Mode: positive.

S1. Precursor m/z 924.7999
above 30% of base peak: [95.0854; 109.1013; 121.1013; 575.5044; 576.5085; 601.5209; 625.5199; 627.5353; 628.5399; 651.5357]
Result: [M+NH4]+ of TG 56:6, C59H102O6 (rule-based lipid annotation). tR 27.5 min.
Peak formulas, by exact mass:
  95.0854 = C7H11+
  109.1013 = C8H13+
  121.1013 = C9H13+
  575.5044 = C37H67O4+
  601.5209 = C39H69O4+
  625.5199 = C41H69O4+
  627.5353 = C41H71O4+
  651.5357 = C43H71O4+

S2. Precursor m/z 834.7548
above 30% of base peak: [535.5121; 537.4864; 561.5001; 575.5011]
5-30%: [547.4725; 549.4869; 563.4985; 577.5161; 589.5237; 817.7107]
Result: Level 3: TG 49:2 | C52H96O6 | [M+NH4]+. tR 27.5 min.
Peak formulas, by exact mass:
  537.4864 = C34H65O4+
  547.4725 = C35H63O4+
  549.4869 = C35H65O4+

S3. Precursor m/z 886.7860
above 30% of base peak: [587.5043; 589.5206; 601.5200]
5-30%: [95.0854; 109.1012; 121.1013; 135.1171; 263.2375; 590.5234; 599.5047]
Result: Level 3: TG 53:4 | C56H100O6 | [M+NH4]+. Sum composition; the individual chains are not resolved. tR 27.5 min.
Peak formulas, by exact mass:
  95.0854 = C7H11+
  109.1012 = C8H13+
  121.1013 = C9H13+
  135.1171 = C10H15+
  263.2375 = C18H31O+
  587.5043 = C38H67O4+
  589.5206 = C38H69O4+
  599.5047 = C39H67O4+
  601.5200 = C39H69O4+

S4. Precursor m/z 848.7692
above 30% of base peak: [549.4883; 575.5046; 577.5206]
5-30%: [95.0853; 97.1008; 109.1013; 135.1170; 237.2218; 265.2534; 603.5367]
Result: Level 3: TG 50:2 | C53H98O6 | [M+NH4]+. tR 27.6 min.
Peak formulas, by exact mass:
  95.0853 = C7H11+
  97.1008 = C7H13+
  109.1013 = C8H13+
  135.1170 = C10H15+
  237.2218 = C16H29O+
  265.2534 = C18H33O+
  549.4883 = C35H65O4+
  575.5046 = C37H67O4+
  577.5206 = C37H69O4+
  603.5367 = C39H71O4+

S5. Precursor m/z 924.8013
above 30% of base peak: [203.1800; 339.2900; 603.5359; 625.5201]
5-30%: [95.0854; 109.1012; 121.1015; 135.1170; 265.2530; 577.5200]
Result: [M+NH4]+ of TG 56:6, C59H102O6 (rule-based lipid annotation). tR 27.7 min.
Peak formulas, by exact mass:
  95.0854 = C7H11+
  109.1012 = C8H13+
  121.1015 = C9H13+
  135.1170 = C10H15+
  203.1800 = C15H23+
  265.2530 = C18H33O+
  339.2900 = C21H39O3+
  577.5200 = C37H69O4+
  603.5359 = C39H71O4+
  625.5201 = C41H69O4+

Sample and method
Mass spectrometer: LTQ Velos ETD
Run type: pooled QC
Method: LC-MS/MS lipidomics positive mode
Dataset: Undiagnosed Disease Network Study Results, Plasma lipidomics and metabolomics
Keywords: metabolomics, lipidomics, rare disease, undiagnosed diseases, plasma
